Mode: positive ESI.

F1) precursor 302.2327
69.0702, 110 C5H9+ / 83.0856, 30 / 86.0965, 999 C5H12N+ / 93.0698, 29 / 97.0648, 27 / 107.0855, 32
132.1018, 603 C6H14NO2+ / 135.1166, 66 C10H15+ / 153.1273, 28 / 238.2164, 43 C15H28NO+ / 256.2271, 59 C15H30NO2+ / 284.2217, 72 C16H30NO3+
302.2332, 21 precursor
Call: C16H32NO4+; most likely C16H31NO4 as [M+H]+. No structure assigned. Likely class: Carboxylic acids and derivatives. Observed at 318 s.

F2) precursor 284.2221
69.0702, 146 C5H9+ / 79.0544, 20 / 83.0857, 38 / 86.0965, 999 C5H12N+ / 93.0699, 35 / 97.0648, 37
107.0855, 42 C8H11+ / 132.1018, 613 C6H14NO2+ / 135.1168, 93 C10H15+ / 153.1273, 39 / 238.2166, 53 C15H28NO+ / 284.2219, 153 precursor
Call: The ion is C16H30NO3+. Likely class: Carboxylic acids and derivatives. Observed at 319 s.

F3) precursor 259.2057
67.0546, 84 C5H7+ / 71.0857, 286 C5H11+ / 91.0543, 110 C7H7+ / 95.0855, 83 C7H11+ / 99.0805, 187 C6H11O+ / 105.0697, 145 C8H9+
117.0700, 158 C9H9+ / 119.0855, 103 C9H11+ / 131.0858, 89 C10H11+ / 133.1009, 135 C10H13+ / 143.0855, 107 C11H11+ / 145.1011, 999 C11H13+
157.1011, 132 C12H13+ / 159.1171, 231 C12H15+ / 161.1326, 146 C12H17+ / 171.1161, 253 C13H15+ / 173.1323, 101 C13H17+ / 175.1485, 86 C13H19+
185.1320, 102 C14H17+ / 213.2407, 649 / 241.1950, 311 C18H25+ / 259.2052, 746 precursor
Call: The ion is C18H27O+. Likely class: Fatty Acyls. Observed at 319 s.

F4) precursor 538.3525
81.0701, 62 C6H9+ / 105.0700, 75 C8H9+ / 109.1010, 67 C8H13+ / 119.0857, 72 C9H11+ / 120.0807, 822 C8H10N+ / 159.1169, 78 C12H15+
166.0863, 999 C9H12NO2+ / 171.1165, 55 C13H15+ / 183.1170, 58 C14H15+ / 199.1477, 67 C15H19+ / 209.1325, 231 C16H17+ / 211.1483, 55 C16H19+
213.1638, 115 C16H21+ / 225.1637, 63 C17H21+ / 227.1435, 140 C16H19O+ / 227.1786, 72 C17H23+ / 237.1639, 66 C18H21+ / 239.1796, 59 C18H23+
248.1284, 122 C14H18NO3+ / 319.2426, 354 C24H31+ / 337.2527, 601 C24H33O+ / 502.3312, 268 C33H44NO3+
Call: The ion is C33H48NO5+. Likely class: Steroids and steroid derivatives. Observed at 320 s.
Ranked candidates: Phe-CA, CC(CCC(=O)NC(Cc1ccccc1)C(=O)O)C1CCC2C3C(O)CC4CC(O)CCC4(C)C3CC(O)C12C as [M+H-H2O]+, p=0.30 | 7-oxophenylalaninolithocholic acid, CC(CCC(=O)NC(Cc1ccccc1)C(=O)O)C1CCC2C3C(=O)CC4CC(O)CCC4(C)C3CCC12C as [M+H]+, p=0.07 | CC(CCC(=O)NC(Cc1ccccc1)C(=O)O)C1CCC2=C3CCC4CC(O)CCC4(C)C3CC(O)C21C as [M+H]+ (in silico), p=0.04 | other, p=0.59

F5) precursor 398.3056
51.9287, 27 / 65.0191, 29 / 67.0546, 44 C5H7+ / 81.0701, 57 C6H9+ / 93.0698, 57 C7H9+ / 95.0853, 44 C7H11+
105.0700, 39 C8H9+ / 121.0649, 700 C8H9O+ / 138.0916, 164 C8H12NO+ / 169.9892, 38 / 254.8525, 37 / 260.2365, 114 C18H30N+
398.3055, 999 precursor
Call: The ion is C26H40NO2+. Observed at 320 s.

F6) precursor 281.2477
55.0547, 471 C4H7+ / 57.0703, 373 C4H9+ / 67.0546, 431 C5H7+ / 69.0702, 999 C5H9+ / 71.0858, 322 C5H11+ / 81.0700, 942 C6H9+
83.0856, 895 C6H11+ / 93.0699, 323 C7H9+ / 95.0855, 824 C7H11+ / 97.1012, 784 C7H13+ / 107.0855, 364 C8H11+ / 109.1012, 695 C8H13+
111.1167, 420 C8H15+ / 119.0856, 358 C9H11+ / 121.1009, 340 C9H13+ / 123.1166, 376 C9H15+ / 133.1011, 409 C10H13+ / 147.1167, 412 C11H15+
161.1326, 308 / 221.2267, 285 C16H29+ / 245.2263, 741 C18H29+ / 263.2368, 495 C18H31O+
Call: The ion is C18H33O2+. Likely class: Fatty Acyls. Observed at 321 s.

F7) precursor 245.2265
67.0545, 96 C5H7+ / 69.0702, 63 C5H9+ / 79.0544, 63 C6H7+ / 81.0700, 168 C6H9+ / 91.0542, 118 C7H7+ / 93.0699, 131 C7H9+
95.0855, 202 C7H11+ / 105.0699, 149 C8H9+ / 107.0855, 121 C8H11+ / 109.1011, 106 C8H13+ / 119.0855, 215 C9H11+ / 121.1012, 182 C9H13+
123.1167, 62 C9H15+ / 133.1011, 296 C10H13+ / 135.1167, 119 C10H15+ / 147.1167, 253 C11H15+ / 149.1324, 131 C11H17+ / 161.1324, 258 C12H17+
163.1481, 131 C12H19+ / 175.1480, 206 C13H19+ / 189.1637, 138 C14H21+ / 245.2263, 999 precursor
Call: The ion is C18H29+. Observed at 321 s.

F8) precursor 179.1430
55.0546, 69 C4H7+ / 67.0546, 389 C5H7+ / 69.0702, 54 C5H9+ / 79.0545, 89 C6H7+ / 81.0701, 749 C6H9+ / 83.0492, 56 C5H7O+
91.0541, 97 C7H7+ / 93.0698, 160 C7H9+ / 95.0856, 679 C7H11+ / 97.0648, 86 C6H9O+ / 105.0699, 157 C8H9+ / 107.0854, 80 C8H11+
109.1012, 244 C8H13+ / 119.0856, 288 C9H11+ / 121.1012, 68 C9H13+ / 123.0802, 56 C8H11O+ / 123.1167, 114 C9H15+ / 133.1011, 245 C10H13+
135.1168, 196 C10H15+ / 137.1326, 54 C10H17+ / 161.1325, 712 C12H17+ / 179.1428, 999 precursor
Call: The ion is C12H19O+. Observed at 323 s.

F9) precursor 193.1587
67.0546, 182 C5H7+ / 69.0701, 68 C5H9+ / 71.0494, 67 C4H7O+ / 79.0542, 88 C6H7+ / 81.0701, 302 C6H9+ / 83.0856, 60 C6H11+
91.0541, 127 C7H7+ / 93.0699, 174 C7H9+ / 95.0855, 457 C7H11+ / 105.0697, 172 C8H9+ / 107.0856, 154 C8H11+ / 109.0646, 68 C7H9O+
109.1011, 273 C8H13+ / 111.0811, 63 C7H11O+ / 119.0854, 297 C9H11+ / 121.1011, 133 C9H13+ / 133.1011, 400 C10H13+ / 135.1167, 163 C10H15+
147.1171, 242 C11H15+ / 149.1324, 188 C11H17+ / 175.1481, 757 C13H19+ / 193.1586, 999 precursor
Call: The ion is C13H21O+. Observed at 323 s.

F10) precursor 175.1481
54.0694, 21 / 55.0547, 27 C4H7+ / 57.0338, 25 / 67.0546, 43 C5H7+ / 67.9911, 24 / 69.0699, 27 C5H9+
79.0543, 35 C6H7+ / 81.0698, 135 C6H9+ / 91.0541, 175 C7H7+ / 93.0698, 88 C7H9+ / 95.0854, 116 C7H11+ / 105.0698, 224 C8H9+
107.0851, 69 C8H11+ / 119.0856, 350 C9H11+ / 133.1011, 308 C10H13+ / 147.1166, 187 C11H15+ / 151.9377, 31 / 175.1480, 999 precursor
Call: The ion is C13H19+. Observed at 324 s.

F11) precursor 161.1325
67.0546, 100 C5H7+ / 69.0699, 25 C5H9+ / 79.0543, 83 C6H7+ / 81.0700, 139 C6H9+ / 91.0543, 214 C7H7+ / 93.0698, 111 C7H9+
95.0852, 58 C7H11+ / 99.8886, 29 / 105.0700, 443 C8H9+ / 117.0698, 38 C9H9+ / 119.0855, 421 C9H11+ / 119.9567, 31
133.0653, 26 / 133.1010, 379 C10H13+ / 143.0872, 32 / 161.1324, 999 precursor
Call: The ion is C12H17+. Observed at 324 s.

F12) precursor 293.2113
67.0546, 201 C5H7+ / 81.0700, 424 C6H9+ / 83.0857, 180 C6H11+ / 85.0649, 148 C5H9O+ / 91.0543, 155 C7H7+ / 93.0700, 239 C7H9+
95.0492, 381 C6H7O+ / 95.0855, 353 C7H11+ / 105.0700, 182 C8H9+ / 107.0855, 223 C8H11+ / 109.0648, 139 C7H9O+ / 109.1011, 183 C8H13+
119.0856, 139 C9H11+ / 121.1014, 166 C9H13+ / 133.1012, 210 C10H13+ / 137.0961, 683 C9H13O+ / 149.0956, 244 C10H13O+ / 151.1115, 165 C10H15O+
163.1116, 241 C11H15O+ / 177.1272, 142 C12H17O+ / 275.2003, 668 C18H27O2+ / 293.2095, 999 precursor
Call: The ion is C18H29O3+. Observed at 325 s.

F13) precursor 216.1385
57.0704, 569 C4H9+ / 85.0649, 468 C5H9O+ / 132.0807, 999 C9H10N+ / 216.1383, 356 precursor
Call: C14H18NO+; most likely C14H17NO as [M+H]+. No structure assigned. Likely class: Indoles and derivatives. Observed at 325 s.
Ranked candidates for C14H17NO [M+H]+: CC(C)CC(=O)Cc1c[nH]c2ccccc12 (in silico), p=0.13 | other, p=0.87

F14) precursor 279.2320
67.0546, 696 C5H7+ / 69.0702, 172 C5H9+ / 71.0858, 472 C5H11+ / 79.0544, 146 C6H7+ / 81.0701, 999 C6H9+ / 83.0857, 232 C6H11+
93.0700, 230 C7H9+ / 95.0856, 932 C7H11+ / 99.0805, 431 C6H11O+ / 107.0855, 182 C8H11+ / 109.1012, 408 C8H13+ / 121.1012, 239 C9H13+
123.1168, 197 C9H15+ / 135.1168, 212 C10H15+ / 137.1325, 141 C10H17+ / 147.1168, 592 C11H15+ / 149.1325, 144 C11H17+ / 167.1431, 173 C11H19O+
173.1325, 155 / 243.2107, 211 C18H27+ / 261.2213, 278 C18H29O+ / 279.2319, 816 precursor
Call: The ion is C18H31O2+. Likely class: Fatty Acyls. Observed at 329 s.

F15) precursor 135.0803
79.0544, 47 C6H7+ / 91.0542, 126 C7H7+ / 93.0698, 22 / 105.0699, 119 C8H9+ / 107.0855, 999 C8H11+ / 109.0647, 82 C7H9O+
119.0603, 26 / 135.0803, 98 precursor
Call: The ion is C9H11O+. Likely class: Benzene and substituted derivatives. Observed at 333 s.

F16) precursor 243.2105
67.0545, 47 C5H7+ / 81.0700, 49 C6H9+ / 91.0542, 49 C7H7+ / 93.0697, 56 C7H9+ / 95.0855, 67 C7H11+ / 105.0699, 48 C8H9+
109.1012, 39 C8H13+ / 117.0697, 40 C9H9+ / 119.0855, 74 C9H11+ / 121.1014, 68 C9H13+ / 131.0855, 192 C10H11+ / 133.1013, 65 C10H13+
135.1166, 40 C10H15+ / 145.1011, 160 C11H13+ / 147.1168, 68 C11H15+ / 149.1326, 33 C11H17+ / 159.1167, 143 C12H15+ / 161.1323, 99 C12H17+
173.1324, 261 C13H17+ / 187.1481, 125 C14H19+ / 201.1638, 33 C15H21+ / 243.2106, 999 precursor
Call: The ion is C18H27+. Observed at 334 s.

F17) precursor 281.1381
55.0547, 49 C4H7+ / 57.0339, 152 C3H5O+ / 61.0288, 150 C2H5O2+ / 67.0546, 79 C5H7+ / 69.0338, 404 C4H5O+ / 71.0860, 54 C5H11+
81.0338, 54 C5H5O+ / 81.0700, 101 C6H9+ / 82.0734, 65 / 83.0492, 156 C5H7O+ / 85.0285, 147 C4H5O2+ / 91.0391, 110 C3H7O3+
95.0855, 90 C7H11+ / 96.0889, 64 / 99.0804, 44 C6H11O+ / 107.0855, 566 C8H11+ / 111.0441, 113 C6H7O2+ / 119.0854, 103 C9H11+
129.0546, 89 C6H9O3+ / 135.0804, 999 C9H11O+ / 147.0650, 63 C6H11O4+ / 263.2264, 47
Call: The ion is C15H21O5+. Observed at 335 s.
Ranked candidates for C15H22O6 [M+H-H2O]+: Cc1ccc(C2OC(CO)C(O)C(C(O)CO)O2)cc1C, p=0.27 | Cc1ccc(C2OCC(O)C(C(O)C(O)CO)O2)cc1C, p=0.09 | Cc1ccc(C2OCC(O)C(C(O)C(O)CO)O2)c(C)c1, p=0.07 | other, p=0.57

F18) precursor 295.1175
55.0547, 93 C4H7+ / 57.0704, 94 C4H9+ / 67.0546, 202 C5H7+ / 69.0702, 150 C5H9+ / 79.0544, 114 C6H7+ / 81.0701, 227 C6H9+
85.1013, 155 C6H13+ / 91.0543, 95 C7H7+ / 93.0698, 201 C7H9+ / 95.0491, 120 C6H7O+ / 95.0855, 178 C7H11+ / 97.0285, 110 C5H5O2+
107.0854, 177 C8H11+ / 109.1011, 141 C8H13+ / 113.0961, 142 C7H13O+ / 121.1013, 122 C9H13+ / 133.0647, 999 C9H9O+ / 135.1170, 110 C10H15+
147.1167, 92 C11H15+ / 151.1117, 129 C10H15O+ / 165.1274, 281 C11H17O+ / 277.2162, 530
Call: The ion is C15H19O6+. Observed at 336 s.

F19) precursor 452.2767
55.0548, 50 C4H7+ / 57.0340, 72 C3H5O+ / 57.0703, 51 C4H9+ / 67.0546, 84 C5H7+ / 69.0702, 147 C5H9+ / 71.0856, 24
79.0545, 25 / 81.0701, 115 C6H9+ / 83.0856, 127 C6H11+ / 93.0700, 52 C7H9+ / 95.0855, 97 C7H11+ / 97.1012, 93 C7H13+
107.0855, 34 / 109.1013, 50 C8H13+ / 111.1170, 31 / 121.1012, 81 C9H13+ / 123.1165, 33 / 135.1167, 83 C10H15+
149.1322, 31 / 219.2105, 26 / 280.2646, 28 / 311.2579, 999 C19H35O3+
Call: Level 3: LPE 16:1 | C21H42NO7P | [M+H]+. Observed at 340 s.

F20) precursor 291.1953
57.0703, 252 C4H9+ / 67.0545, 156 C5H7+ / 69.0702, 154 C5H9+ / 81.0701, 256 C6H9+ / 85.0650, 195 C5H9O+ / 93.0698, 270 C7H9+
95.0856, 187 C7H11+ / 97.1014, 109 C7H13+ / 107.0854, 168 C8H11+ / 109.1011, 132 C8H13+ / 119.0856, 103 C9H11+ / 121.1013, 118 C9H13+
125.0965, 97 / 131.0853, 125 C10H11+ / 145.1015, 134 C11H13+ / 157.1010, 102 C12H13+ / 165.0914, 127 C10H13O2+ / 207.1382, 96 C13H19O2+
245.1902, 254 / 255.1742, 94 / 273.1845, 321 C18H25O2+ / 291.1949, 999 precursor
Call: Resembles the [M+H]+ spectrum of FA 18:4 (m/z 277.2162); the precursor differs by +O -H2. (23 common, 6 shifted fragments) That gives C18H26O3 ([M+H]+). The scaffold is a hypothesis. Observed at 340 s.

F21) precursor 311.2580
55.0548, 249 C4H7+ / 57.0339, 271 C3H5O+ / 57.0704, 160 C4H9+ / 67.0546, 298 C5H7+ / 69.0702, 495 C5H9+ / 71.0858, 81 C5H11+
79.0545, 110 C6H7+ / 81.0700, 458 C6H9+ / 83.0857, 499 C6H11+ / 93.0698, 218 C7H9+ / 95.0856, 421 C7H11+ / 97.0647, 86 C6H9O+
97.1011, 251 C7H13+ / 107.0855, 179 C8H11+ / 109.1012, 174 C8H13+ / 111.1167, 86 C8H15+ / 121.1011, 265 C9H13+ / 123.1168, 100 C9H15+
125.0961, 80 C8H13O+ / 135.1168, 226 C10H15+ / 149.1326, 103 C11H17+ / 311.2578, 999 precursor
Call: The ion is C19H35O3+. Likely class: Glycerolipids. May be an in-source fragment. Observed at 341 s.

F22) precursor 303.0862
177.0546, 101 C10H9O3+ / 191.0702, 162 C11H11O3+ / 215.0708, 31 / 219.0653, 698 C12H11O4+ / 233.0804, 32 / 243.0652, 137 C14H11O4+
246.0539, 25 / 257.0810, 123 C15H13O4+ / 259.0594, 21 / 260.0674, 24 / 261.0758, 666 C14H13O5+ / 267.0658, 21
270.0523, 50 / 273.0396, 33 / 275.0926, 29 / 285.0757, 999 C16H13O5+ / 288.0628, 530 C15H12O6+• / 303.0863, 735 precursor
Call: C16H15O6+; most likely C16H14O6 as [M+H]+. No structure assigned. Observed at 341 s.
Ranked candidates for C16H14O6 [M+H]+: 2-acetyl-3,7,9-trihydroxy-8,9b-dimethyldibenzofuran-1-one, CC(=O)C1=C(O)C=C2Oc3cc(O)c(C)c(O)c3C2(C)C1=O, p=0.25 | 6-acetyl-7,9-dihydroxy-8,9b-dimethyldibenzofuran-1,3-dione, CC(=O)c1c(O)c(C)c(O)c2c1OC1=CC(=O)CC(=O)C12C, p=0.25 | CC1=C(O)C(C2=C(C)C(=O)C(=O)C(C)=C2O)=C(C)C(=O)C1=O, p=0.08 | other, p=0.42

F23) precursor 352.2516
55.0547, 45 C4H7+ / 57.0704, 73 C4H9+ / 67.0546, 75 C5H7+ / 69.0702, 102 C5H9+ / 70.0654, 59 C4H8N+ / 71.0858, 46 C5H11+
81.0700, 168 C6H9+ / 83.0856, 87 C6H11+ / 85.1012, 27 / 95.0855, 181 C7H11+ / 97.1012, 69 C7H13+ / 105.9957, 99 C2H4NO2S+
109.1012, 161 C8H13+ / 123.1167, 59 C9H15+ / 124.0063, 834 C2H6NO3S+ / 238.2533, 25 / 252.2686, 147 C17H34N+ / 334.2409, 999 C17H36NO3S+
352.2516, 227 precursor
Call: C17H38NO4S+; most likely C17H37NO4S as [M+H]+. No structure assigned. Likely class: Organic sulfonic acids and derivatives. Observed at 342 s.
Ranked candidates for C17H37NO4S [M+H]+: Capnine, CC(C)CCCCCCCCCCCC(O)C(N)CS(=O)(=O)O, p=0.30 | CCCCCCCCCCCCCCC(O)C(N)CS(=O)(=O)O (in silico), p=0.08 | other, p=0.62

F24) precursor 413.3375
70.0654, 299 C4H8N+ / 81.1149, 25 / 95.0855, 30 C7H11+ / 115.0865, 999 C5H11N2O+ / 116.0705, 114 C5H10NO2+ / 133.0978, 43 C5H13N2O2+
141.0644, 28 / 229.9335, 26 / 377.3151, 53 C23H41N2O2+ / 395.3263, 94 C23H43N2O3+
Call: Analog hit: FA 16:1 amide of ornithine | [M+H]+ | delta +44.0262 | +C2H4O. (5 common, 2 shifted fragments) Formula C23H44N2O4, [M+H]+. The link is tentative. Observed at 343 s.

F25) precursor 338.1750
70.0654, 79 C4H8N+ / 79.0544, 85 C6H7+ / 91.0542, 999 C7H7+ / 105.0699, 67 C8H9+ / 107.0491, 284 C7H7O+ / 107.0849, 35
116.0705, 55 C5H10NO2+ / 117.0700, 230 C9H9+ / 145.0648, 87 C10H9O+ / 186.0912, 101 C12H12NO+ / 193.1009, 60 C15H13+ / 200.1066, 98 C13H14NO+
201.1148, 355 C13H15NO+• / 202.1228, 44 C13H16NO+ / 205.1010, 441 C16H13+ / 222.1277, 66 C16H16N+ / 240.1375, 38 / 274.1592, 80 C20H20N+
292.1695, 539 C20H22NO+ / 320.1651, 76 C21H22NO2+ / 322.9871, 37 / 338.1754, 619 precursor
Call: The ion is C21H24NO3+. Likely class: Carboxylic acids and derivatives. Observed at 346 s.

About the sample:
Source given for the study: environmental samples
Mass spectrometer: Q Exactive
Method: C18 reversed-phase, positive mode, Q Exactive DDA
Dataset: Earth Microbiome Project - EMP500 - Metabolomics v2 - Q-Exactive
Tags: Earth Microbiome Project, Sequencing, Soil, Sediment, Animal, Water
